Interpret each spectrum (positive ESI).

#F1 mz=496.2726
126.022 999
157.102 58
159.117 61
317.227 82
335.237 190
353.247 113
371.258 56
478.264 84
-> Likely formula C26H41NO6S ([M+H]+, ion C26H42NO6S+). Likely class: Steroids and steroid derivatives. Retention 4.3 min.
Peak formulas, by exact mass: 126.022 C2H8NO3S+; 157.102 C12H13+; 159.117 C12H15+; 317.227 C24H29+ (loss of C2H13NO6S); 335.237 C24H31O+ (loss of C2H11NO5S); 353.247 C24H33O2+ (loss of C2H9NO4S); 371.258 C24H35O3+ (loss of C2H7NO3S); 478.264 C26H40NO5S+ (loss of H2O)

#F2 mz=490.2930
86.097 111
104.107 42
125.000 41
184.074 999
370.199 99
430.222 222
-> Lipid: LPC 16:3 (C24H44NO7P, [M+H]+). Retention 5.2 min.
Peak formulas, by exact mass: 86.097 C5H12N+; 104.107 C5H14NO+; 125.000 C2H6O4P+; 184.074 C5H15NO4P+; 370.199 C15H33NO7P+ (loss of C9H12)

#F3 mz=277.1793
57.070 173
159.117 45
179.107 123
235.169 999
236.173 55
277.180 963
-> Ion formula C17H25O3+; adduct and structure open. Retention 5.1 min.
Peak formulas, by exact mass: 57.070 C4H9+; 159.117 C12H15+ (loss of C5H10O3); 179.107 C11H15O2+ (loss of C6H10O); 235.169 C15H23O2+ (loss of C2H2O); 277.180 precursor

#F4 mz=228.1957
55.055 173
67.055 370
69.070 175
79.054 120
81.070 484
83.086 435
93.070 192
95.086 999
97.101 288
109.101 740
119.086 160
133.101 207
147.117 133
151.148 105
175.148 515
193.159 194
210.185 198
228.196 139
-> Ion formula C13H26NO2+; adduct and structure open. Likely class: Fatty Acyls. Retention 4.6 min.
Peak formulas, by exact mass: 55.055 C4H7+ (loss of C9H19NO2); 67.055 C5H7+ (loss of C8H19NO2); 69.070 C5H9+ (loss of C8H17NO2); 79.054 C6H7+ (loss of C7H19NO2); 81.070 C6H9+ (loss of C7H17NO2); 83.086 C6H11+ (loss of C7H15NO2); 93.070 C7H9+ (loss of C6H17NO2); 95.086 C7H11+ (loss of C6H15NO2); 97.101 C7H13+ (loss of C6H13NO2); 109.101 C8H13+ (loss of C5H13NO2); 119.086 C9H11+ (loss of C4H15NO2); 133.101 C10H13+ (loss of C3H13NO2); 147.117 C11H15+ (loss of C2H11NO2); 151.148 C11H19+ (loss of C2H7NO2); 175.148 C13H19+ (loss of 2 H2O + NH3); 193.159 C13H21O+ (loss of H2O + NH3); 210.185 C13H24NO+ (loss of H2O); 228.196 precursor

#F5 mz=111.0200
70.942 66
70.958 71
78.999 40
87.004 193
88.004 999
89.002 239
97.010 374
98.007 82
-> No confident match or formula. Retention 5.1 min.

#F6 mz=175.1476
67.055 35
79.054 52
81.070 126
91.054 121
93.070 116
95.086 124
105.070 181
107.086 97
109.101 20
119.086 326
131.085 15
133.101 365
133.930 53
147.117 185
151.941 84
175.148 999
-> Ion formula C13H19+; adduct and structure open. Retention 4.7 min.
Peak formulas, by exact mass: 67.055 C5H7+ (loss of C8H12); 79.054 C6H7+ (loss of C7H12); 81.070 C6H9+ (loss of C7H10); 91.054 C7H7+ (loss of C6H12); 93.070 C7H9+ (loss of C6H10); 95.086 C7H11+ (loss of C6H8); 105.070 C8H9+ (loss of C5H10); 107.086 C8H11+ (loss of C5H8); 109.101 C8H13+ (loss of C5H6); 119.086 C9H11+ (loss of C4H8); 131.085 C10H11+ (loss of C3H8); 133.101 C10H13+ (loss of C3H6); 147.117 C11H15+ (loss of C2H4); 175.148 precursor
Possible structures for C13H20O [M+H-H2O]+ (probability): 2,5,5-trimethyl-1,3,6,7-tetrahydronaphthalen-2-ol, CC1(O)CC=C2C(=CCCC2(C)C)C1, p=12%; CC1=CC2=CC(O)CC(C)(C)C2CC1 (in silico), p=3%; none of these, p=85%

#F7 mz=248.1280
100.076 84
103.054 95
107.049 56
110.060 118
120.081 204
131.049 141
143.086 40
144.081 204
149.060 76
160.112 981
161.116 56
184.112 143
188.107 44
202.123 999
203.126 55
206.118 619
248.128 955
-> Likely formula C14H17NO3 ([M+H]+, ion C14H18NO3+). Likely class: Carboxylic acids and derivatives. Retention 4.0 min.
Peak formulas, by exact mass: 100.076 C5H10NO+ (loss of C9H8O2); 103.054 C8H7+ (loss of C6H11NO3); 107.049 C7H7O+ (loss of C7H11NO2); 110.060 C6H8NO+ (loss of C8H10O2); 120.081 C8H10N+ (loss of C6H8O3); 131.049 C9H7O+ (loss of C5H11NO2); 143.086 C11H11+ (loss of C3H7NO3); 144.081 C10H10N+ (loss of C4H8O3); 149.060 C9H9O2+ (loss of C5H9NO); 160.112 C11H14N+ (loss of C3H4O3); 184.112 C13H14N+ (loss of CH2O2 + H2O); 188.107 C12H14NO+ (loss of C2H4O2); 202.123 C13H16NO+ (loss of CH2O2); 206.118 C12H16NO2+ (loss of C2H2O); 248.128 precursor
Possible structures for C14H17NO3 [M+H]+ (probability): 2-(4-oxopent-2-en-2-ylamino)-3-phenylpropanoic acid, CC(=O)C=C(C)NC(Cc1ccccc1)C(=O)O, p=44%; none of these, p=56%

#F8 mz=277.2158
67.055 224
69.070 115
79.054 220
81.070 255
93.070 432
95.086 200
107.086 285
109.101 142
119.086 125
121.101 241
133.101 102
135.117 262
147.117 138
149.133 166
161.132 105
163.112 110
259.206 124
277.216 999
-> Ion formula C18H29O2+; adduct and structure open. Retention 4.4 min.
Peak formulas, by exact mass: 67.055 C5H7+; 69.070 C5H9+; 79.054 C6H7+ (loss of C12H22O2); 81.070 C6H9+ (loss of C12H20O2); 93.070 C7H9+ (loss of C11H20O2); 95.086 C7H11+ (loss of C11H18O2); 107.086 C8H11+ (loss of C10H18O2); 109.101 C8H13+ (loss of C10H16O2); 119.086 C9H11+ (loss of C9H18O2); 121.101 C9H13+ (loss of C9H16O2); 133.101 C10H13+ (loss of C8H16O2); 135.117 C10H15+ (loss of C8H14O2); 147.117 C11H15+ (loss of C7H14O2); 149.133 C11H17+ (loss of C7H12O2); 161.132 C12H17+ (loss of C6H12O2); 163.112 C11H15O+ (loss of C7H14O); 259.206 C18H27O+ (loss of H2O); 277.216 precursor

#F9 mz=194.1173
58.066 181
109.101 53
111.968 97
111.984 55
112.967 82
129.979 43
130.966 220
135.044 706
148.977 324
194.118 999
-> Ion formula C11H16NO2+; adduct and structure open. Retention 4.8 min.
Peak formulas, by exact mass: 58.066 C3H8N+ (loss of C8H8O2); 109.101 C8H13+ (loss of C3H3NO2); 135.044 C8H7O2+ (loss of C3H9N); 194.118 precursor
Possible structures for C11H16NO2 [M]+ (probability): (4-carboxyphenyl)methyl-trimethylazanium, C[N+](C)(C)Cc1ccc(C(=O)O)cc1, p=38%; none of these, p=62%

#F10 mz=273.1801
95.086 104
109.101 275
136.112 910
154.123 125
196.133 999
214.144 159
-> Likely formula C13H21NO4 ([M+NH4]+, ion C13H25N2O4+). Retention 4.4 min.
Peak formulas, by exact mass: 95.086 C7H11+ (loss of C6H14N2O4); 109.101 C8H13+ (loss of C5H12N2O4); 136.112 C9H14N+ (loss of C4H11NO4); 154.123 C9H16NO+ (loss of C4H9NO3); 196.133 C11H18NO2+ (loss of C2H7NO2); 214.144 C11H20NO3+ (loss of C2H5NO)

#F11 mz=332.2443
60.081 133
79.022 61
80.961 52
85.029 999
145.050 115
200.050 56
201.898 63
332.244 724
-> acylcarnitine; CAR 10:0;O; C17H33NO5; [M+H]+. Only the carbons, unsaturation and extra oxygens of the chain are known. Retention 3.9 min.
Peak formulas, by exact mass: 60.081 C3H10N+; 85.029 C4H5O2+; 145.050 C6H9O4+ (loss of C11H25NO); 332.244 precursor

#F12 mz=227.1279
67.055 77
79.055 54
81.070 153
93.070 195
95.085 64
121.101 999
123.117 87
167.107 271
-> Likely formula C12H18O4 ([M+H]+, ion C12H19O4+). Retention 4.1 min.
Peak formulas, by exact mass: 67.055 C5H7+ (loss of C7H12O4); 79.055 C6H7+ (loss of C6H12O4); 81.070 C6H9+ (loss of C6H10O4); 93.070 C7H9+ (loss of C5H10O4); 95.085 C7H11+ (loss of C5H8O4); 121.101 C9H13+ (loss of C3H6O4); 123.117 C9H15+ (loss of C3H4O4); 167.107 C10H15O2+ (loss of C2H4O2)
Possible structures for C12H18O4 [M+H]+ (probability): CC(=O)OC1CC2C(=O)OC(C)C2CC1C, p=8%; CC(=O)OCC12CCC(C)(C(=O)O1)C2(C)C, p=6%; none of these, p=86%

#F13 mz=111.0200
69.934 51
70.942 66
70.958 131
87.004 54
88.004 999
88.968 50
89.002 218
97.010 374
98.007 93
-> Unassigned. Retention 4.1 min.

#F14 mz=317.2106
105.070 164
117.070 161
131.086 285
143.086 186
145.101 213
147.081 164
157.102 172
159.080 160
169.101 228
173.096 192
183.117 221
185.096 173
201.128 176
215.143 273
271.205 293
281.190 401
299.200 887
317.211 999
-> Ion formula C20H29O3+; adduct and structure open. Retention 4.5 min.
Peak formulas, by exact mass: 105.070 C8H9+; 117.070 C9H9+; 131.086 C10H11+ (loss of C10H18O3); 143.086 C11H11+ (loss of C9H18O3); 145.101 C11H13+ (loss of C9H16O3); 147.081 C10H11O+ (loss of C10H18O2); 157.102 C12H13+ (loss of C8H16O3); 159.080 C11H11O+ (loss of C9H18O2); 169.101 C13H13+ (loss of C7H16O3); 173.096 C12H13O+ (loss of C8H16O2); 183.117 C14H15+ (loss of C6H14O3); 185.096 C13H13O+ (loss of C7H16O2); 201.128 C14H17O+ (loss of C6H12O2); 215.143 C15H19O+ (loss of C5H10O2); 271.205 C19H27O+ (loss of CH2O2); 281.190 C20H25O+ (loss of 2 H2O); 299.200 C20H27O2+ (loss of H2O); 317.211 precursor

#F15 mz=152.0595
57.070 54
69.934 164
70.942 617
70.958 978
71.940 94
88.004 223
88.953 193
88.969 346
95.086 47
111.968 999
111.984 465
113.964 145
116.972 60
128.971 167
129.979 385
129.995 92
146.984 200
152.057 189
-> Unknown. Retention 5.0 min.

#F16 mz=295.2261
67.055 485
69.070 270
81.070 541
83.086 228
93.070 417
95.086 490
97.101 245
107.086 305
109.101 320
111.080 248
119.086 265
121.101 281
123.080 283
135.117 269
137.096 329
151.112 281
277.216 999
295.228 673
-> Ion formula C18H31O3+; adduct and structure open. Retention 4.4 min.
Peak formulas, by exact mass: 67.055 C5H7+; 69.070 C5H9+; 81.070 C6H9+; 83.086 C6H11+; 93.070 C7H9+; 95.086 C7H11+; 97.101 C7H13+ (loss of C11H18O3); 107.086 C8H11+ (loss of C10H20O3); 109.101 C8H13+ (loss of C10H18O3); 111.080 C7H11O+ (loss of C11H20O2); 119.086 C9H11+ (loss of C9H20O3); 121.101 C9H13+ (loss of C9H18O3); 123.080 C8H11O+ (loss of C10H20O2); 135.117 C10H15+ (loss of C8H16O3); 137.096 C9H13O+ (loss of C9H18O2); 151.112 C10H15O+ (loss of C8H16O2); 277.216 C18H29O2+ (loss of H2O); 295.228 precursor

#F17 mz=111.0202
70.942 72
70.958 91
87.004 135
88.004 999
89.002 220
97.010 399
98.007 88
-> Unknown. Retention 4.6 min.

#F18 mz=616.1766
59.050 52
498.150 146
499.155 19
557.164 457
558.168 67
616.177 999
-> No annotation. Retention 5.4 min.

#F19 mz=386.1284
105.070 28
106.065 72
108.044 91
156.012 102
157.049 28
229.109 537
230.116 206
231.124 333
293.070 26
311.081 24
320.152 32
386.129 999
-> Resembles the [M+H]+ spectrum of Sulfapyrazole (Cc1cc(NS(=O)(=O)c2ccc(N)cc2)n(-c2ccccc2)n1, m/z 329.1067); the precursor differs by +C2H3NO. 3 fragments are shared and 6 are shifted. Formula C18H19N5O3S, [M+H]+. Treat the relationship as a lead only. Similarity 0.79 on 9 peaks. Retention 5.1 min.
Peak formulas, by exact mass: 106.065 C7H8N+; 108.044 C6H6NO+; 156.012 C6H6NO2S+; 229.109 C12H13N4O+ (loss of C6H7NO2S); 230.116 C12H14N4O+•; 231.124 C12H15N4O+ (loss of C6H5NO2S); 293.070 C12H13N4O3S+ (loss of C6H7N); 386.129 precursor

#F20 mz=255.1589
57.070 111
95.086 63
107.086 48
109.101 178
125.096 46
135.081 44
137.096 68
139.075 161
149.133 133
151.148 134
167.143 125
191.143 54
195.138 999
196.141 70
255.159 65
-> Likely formula C14H22O4 ([M+H]+, ion C14H23O4+). Retention 4.8 min.
Peak formulas, by exact mass: 57.070 C4H9+ (loss of C10H14O4); 95.086 C7H11+ (loss of C7H12O4); 107.086 C8H11+ (loss of C6H12O4); 109.101 C8H13+ (loss of C6H10O4); 125.096 C8H13O+ (loss of C6H10O3); 135.081 C9H11O+ (loss of C5H12O3); 137.096 C9H13O+ (loss of C5H10O3); 139.075 C8H11O2+ (loss of C6H12O2); 149.133 C11H17+ (loss of C3H6O4); 151.148 C11H19+ (loss of C3H4O4); 167.143 C11H19O+ (loss of C3H4O3); 191.143 C13H19O+ (loss of CH2O2 + H2O); 195.138 C12H19O2+ (loss of C2H4O2); 255.159 precursor

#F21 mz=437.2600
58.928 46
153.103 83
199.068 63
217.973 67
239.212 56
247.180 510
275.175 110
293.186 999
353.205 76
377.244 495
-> Unassigned. Retention 5.3 min.

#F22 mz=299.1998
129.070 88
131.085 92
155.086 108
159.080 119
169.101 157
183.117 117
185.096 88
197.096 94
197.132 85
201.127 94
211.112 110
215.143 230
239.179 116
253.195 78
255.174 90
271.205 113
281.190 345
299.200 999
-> Ion formula C20H27O2+; adduct and structure open. Retention 4.5 min.
Peak formulas, by exact mass: 129.070 C10H9+ (loss of C10H18O2); 131.085 C10H11+ (loss of C10H16O2); 155.086 C12H11+ (loss of C8H16O2); 159.080 C11H11O+ (loss of C9H16O); 169.101 C13H13+ (loss of C7H14O2); 183.117 C14H15+ (loss of C6H12O2); 185.096 C13H13O+ (loss of C7H14O); 197.096 C14H13O+ (loss of C6H14O); 197.132 C15H17+ (loss of C5H10O2); 201.127 C14H17O+ (loss of C6H10O); 211.112 C15H15O+ (loss of C5H12O); 215.143 C15H19O+ (loss of C5H8O); 239.179 C18H23+ (loss of C2H4O2); 253.195 C19H25+ (loss of CH2O2); 255.174 C18H23O+ (loss of C2H4O); 271.205 C19H27O+ (loss of CO); 281.190 C20H25O+ (loss of H2O); 299.200 precursor

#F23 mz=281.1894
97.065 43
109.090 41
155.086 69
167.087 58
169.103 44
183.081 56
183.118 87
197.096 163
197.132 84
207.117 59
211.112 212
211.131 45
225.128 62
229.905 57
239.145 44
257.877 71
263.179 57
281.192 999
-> Ion formula C20H25O+; adduct and structure open. May be an in-source fragment. Retention 5.1 min.
Peak formulas, by exact mass: 97.065 C6H9O+ (loss of C14H16); 155.086 C12H11+ (loss of C8H14O); 183.081 C13H11O+ (loss of C7H14); 183.118 C14H15+ (loss of C6H10O); 197.096 C14H13O+ (loss of C6H12); 197.132 C15H17+ (loss of C5H8O); 207.117 C16H15+ (loss of C4H10O); 211.112 C15H15O+ (loss of C5H10); 225.128 C16H17O+ (loss of C4H8); 263.179 C20H23+ (loss of H2O); 281.192 precursor

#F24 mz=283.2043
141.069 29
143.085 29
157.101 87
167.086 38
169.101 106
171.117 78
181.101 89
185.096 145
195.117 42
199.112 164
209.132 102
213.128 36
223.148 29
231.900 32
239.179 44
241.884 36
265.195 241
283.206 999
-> Tentative composition C20H27O+. Retention 4.4 min.
Peak formulas, by exact mass: 141.069 C11H9+ (loss of C9H18O); 143.085 C11H11+ (loss of C9H16O); 157.101 C12H13+ (loss of C8H14O); 167.086 C13H11+ (loss of C7H16O); 169.101 C13H13+ (loss of C7H14O); 171.117 C13H15+ (loss of C7H12O); 181.101 C14H13+ (loss of C6H14O); 185.096 C13H13O+ (loss of C7H14); 195.117 C15H15+ (loss of C5H12O); 199.112 C14H15O+ (loss of C6H12); 209.132 C16H17+ (loss of C4H10O); 213.128 C15H17O+ (loss of C5H10); 223.148 C17H19+ (loss of C3H8O); 239.179 C18H23+ (loss of C2H4O); 265.195 C20H25+ (loss of H2O); 283.206 precursor

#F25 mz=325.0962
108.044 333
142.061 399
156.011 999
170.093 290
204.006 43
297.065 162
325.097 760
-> Likely formula C13H16N4O4S ([M+H]+, ion C13H17N4O4S+). Likely class: Benzene and substituted derivatives. Retention 4.1 min.
Peak formulas, by exact mass: 108.044 C6H6NO+; 142.061 C5H8N3O2+ (loss of C8H9NO2S); 156.011 C6H6NO2S+ (loss of C7H11N3O2); 170.093 C7H12N3O2+ (loss of C6H5NO2S); 297.065 C11H13N4O4S+ (loss of C2H4); 325.097 precursor
Possible structures for C13H16N4O4S [M+H]+ (probability): CCOc1nc(NS(=O)(=O)c2ccc(N)cc2)cc(OC)n1 (in silico), p=9%; CCOc1cc(NS(=O)(=O)c2ccc(N)cc2)nc(OC)n1 (in silico), p=5%; CCOc1cc(OC)nc(NS(=O)(=O)c2ccc(N)cc2)n1 (in silico), p=3%; none of these, p=83%

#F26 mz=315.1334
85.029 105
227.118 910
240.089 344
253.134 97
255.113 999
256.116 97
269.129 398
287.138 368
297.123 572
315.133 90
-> Likely formula C17H18N2O4 ([M+H]+, ion C17H19N2O4+). Retention 4.3 min.
Peak formulas, by exact mass: 85.029 C4H5O2+; 227.118 C14H15N2O+ (loss of C3H4O3); 240.089 C14H12N2O2+•; 253.134 C16H17N2O+ (loss of CH2O3); 255.113 C15H15N2O2+ (loss of C2H4O2); 269.129 C16H17N2O2+ (loss of CH2O2); 287.138 C16H19N2O3+ (loss of CO); 297.123 C17H17N2O3+ (loss of H2O); 315.133 precursor

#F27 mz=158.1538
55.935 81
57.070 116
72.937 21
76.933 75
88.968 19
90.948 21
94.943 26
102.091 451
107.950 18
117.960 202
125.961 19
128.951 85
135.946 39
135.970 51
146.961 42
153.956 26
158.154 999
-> Likely formula C9H19NO ([M+H]+, ion C9H20NO+). Retention 4.6 min.
Peak formulas, by exact mass: 57.070 C4H9+ (loss of C5H11NO); 102.091 C5H12NO+ (loss of C4H8); 158.154 precursor

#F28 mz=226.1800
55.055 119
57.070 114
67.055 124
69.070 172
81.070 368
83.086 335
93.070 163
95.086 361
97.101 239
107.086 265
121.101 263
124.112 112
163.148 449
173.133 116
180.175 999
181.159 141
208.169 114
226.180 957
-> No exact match. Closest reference: FA 13:1;O2 ([M+H-H2O]+ 227.1642), shifted by -0.9840 (+HN -O). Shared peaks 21, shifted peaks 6. Ion formula C13H24NO2+. Likely change: O replaced by NH (such as acid to amide). Treat the relationship as a lead only. Retention 4.3 min.
Peak formulas, by exact mass: 55.055 C4H7+ (loss of C9H17NO2); 57.070 C4H9+ (loss of C9H15NO2); 67.055 C5H7+ (loss of C8H17NO2); 69.070 C5H9+ (loss of C8H15NO2); 81.070 C6H9+ (loss of C7H15NO2); 83.086 C6H11+ (loss of C7H13NO2); 93.070 C7H9+ (loss of C6H15NO2); 95.086 C7H11+ (loss of C6H13NO2); 97.101 C7H13+ (loss of C6H11NO2); 107.086 C8H11+ (loss of C5H13NO2); 121.101 C9H13+ (loss of C4H11NO2); 124.112 C8H14N+ (loss of C5H10O2); 163.148 C12H19+ (loss of CH5NO2); 180.175 C12H22N+ (loss of CH2O2); 181.159 C12H21O+ (loss of CH3NO); 226.180 precursor

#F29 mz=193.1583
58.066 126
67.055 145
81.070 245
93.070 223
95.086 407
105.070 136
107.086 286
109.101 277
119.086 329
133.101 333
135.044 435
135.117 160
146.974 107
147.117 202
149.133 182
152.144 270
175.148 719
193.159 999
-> Ion formula C13H21O+; adduct and structure open. May be an in-source fragment. Retention 4.7 min.
Peak formulas, by exact mass: 67.055 C5H7+ (loss of C8H14O); 81.070 C6H9+ (loss of C7H12O); 93.070 C7H9+ (loss of C6H12O); 95.086 C7H11+ (loss of C6H10O); 105.070 C8H9+ (loss of C5H12O); 107.086 C8H11+ (loss of C5H10O); 109.101 C8H13+ (loss of C5H8O); 119.086 C9H11+ (loss of C4H10O); 133.101 C10H13+ (loss of C3H8O); 135.117 C10H15+ (loss of C3H6O); 147.117 C11H15+ (loss of C2H6O); 149.133 C11H17+ (loss of C2H4O); 175.148 C13H19+ (loss of H2O); 193.159 precursor

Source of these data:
Source: Mus musculus
MS platform: Q Exactive
Preparation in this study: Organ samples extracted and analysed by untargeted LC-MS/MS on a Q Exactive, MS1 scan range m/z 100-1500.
Sex: female
Material: lung
Data set: ABX 3D Mouse Plates 22-28
Tags: 3DMouse
